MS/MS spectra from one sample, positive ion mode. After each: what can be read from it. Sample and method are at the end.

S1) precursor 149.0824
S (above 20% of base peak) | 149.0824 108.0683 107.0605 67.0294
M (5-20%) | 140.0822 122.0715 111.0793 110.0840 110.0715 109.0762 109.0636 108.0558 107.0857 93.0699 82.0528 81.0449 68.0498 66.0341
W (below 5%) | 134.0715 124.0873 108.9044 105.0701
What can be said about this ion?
Ion formula C7H9N4+; adduct and structure open. Eluted at 418 s.
Annotated peaks: 149.0824: precursor; 122.0715: C6H8N3+; 110.0715: C5H8N3+; 109.0762: C6H9N2+; 108.0683: C6H8N2+•; 108.0558: C5H6N3+; 107.0605: C6H7N2+; 81.0449: C4H5N2+; 68.0498: C4H6N+; 67.0294: C3H3N2+; 66.0341: C4H4N+

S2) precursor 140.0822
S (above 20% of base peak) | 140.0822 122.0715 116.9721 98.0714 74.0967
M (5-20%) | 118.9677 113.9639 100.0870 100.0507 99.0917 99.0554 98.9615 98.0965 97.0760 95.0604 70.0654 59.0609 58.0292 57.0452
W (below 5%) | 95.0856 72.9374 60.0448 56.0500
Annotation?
Ion C6H10N3O+, likely [M+H]+ of C6H9N3O; structure open. Eluted at 412 s.
Annotated peaks: 140.0822: precursor; 122.0715: C6H8N3+; 100.0507: C3H6N3O+; 99.0554: C4H7N2O+; 98.0714: C4H8N3+; 97.0760: C5H9N2+; 95.0604: C5H7N2+; 70.0654: C4H8N+; 60.0448: C2H6NO+; 59.0609: C2H7N2+; 58.0292: C2H4NO+; 57.0452: C2H5N2+; 56.0500: C3H6N+

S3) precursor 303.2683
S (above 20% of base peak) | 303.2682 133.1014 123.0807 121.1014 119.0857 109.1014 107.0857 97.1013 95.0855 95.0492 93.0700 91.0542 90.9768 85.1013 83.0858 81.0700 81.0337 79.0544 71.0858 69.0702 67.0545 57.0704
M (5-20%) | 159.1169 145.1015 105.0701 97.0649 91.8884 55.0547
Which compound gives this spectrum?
Ion formula C21H35O+; adduct and structure open. Eluted at 412 s.
Annotated peaks: 303.2682: precursor; 159.1169: C12H15+; 145.1015: C11H13+; 133.1014: C10H13+; 123.0807: C8H11O+; 121.1014: C9H13+; 119.0857: C9H11+; 109.1014: C8H13+; 107.0857: C8H11+; 105.0701: C8H9+; 97.1013: C7H13+; 97.0649: C6H9O+; 95.0855: C7H11+; 95.0492: C6H7O+; 93.0700: C7H9+; 91.0542: C7H7+; 85.1013: C6H13+; 83.0858: C6H11+; 81.0700: C6H9+; 81.0337: C5H5O+; 79.0544: C6H7+; 71.0858: C5H11+; 69.0702: C5H9+; 67.0545: C5H7+; 57.0704: C4H9+; 55.0547: C4H7+

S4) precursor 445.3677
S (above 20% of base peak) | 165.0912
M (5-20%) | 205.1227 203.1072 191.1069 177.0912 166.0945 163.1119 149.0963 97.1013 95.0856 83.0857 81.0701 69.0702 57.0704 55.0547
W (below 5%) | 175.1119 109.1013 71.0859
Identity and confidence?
Ion formula C29H49O3+; adduct and structure open. Eluted at 418 s.
Annotated peaks: 205.1227: C13H17O2+; 203.1072: C13H15O2+; 191.1069: C12H15O2+; 177.0912: C11H13O2+; 175.1119: C12H15O+; 165.0912: C10H13O2+; 163.1119: C11H15O+; 149.0963: C10H13O+; 109.1013: C8H13+; 97.1013: C7H13+; 95.0856: C7H11+; 83.0857: C6H11+; 81.0701: C6H9+; 71.0859: C5H11+; 69.0702: C5H9+; 57.0704: C4H9+; 55.0547: C4H7+

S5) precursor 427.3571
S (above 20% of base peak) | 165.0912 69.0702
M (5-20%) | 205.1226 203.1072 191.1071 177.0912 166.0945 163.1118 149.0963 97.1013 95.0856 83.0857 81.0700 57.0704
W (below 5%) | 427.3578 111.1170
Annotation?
Ion formula C29H47O2+; adduct and structure open. Eluted at 407 s.
Annotated peaks: 427.3578: precursor; 205.1226: C13H17O2+; 203.1072: C13H15O2+; 191.1071: C12H15O2+; 177.0912: C11H13O2+; 165.0912: C10H13O2+; 163.1118: C11H15O+; 149.0963: C10H13O+; 111.1170: C8H15+; 97.1013: C7H13+; 95.0856: C7H11+; 83.0857: C6H11+; 81.0700: C6H9+; 69.0702: C5H9+; 57.0704: C4H9+
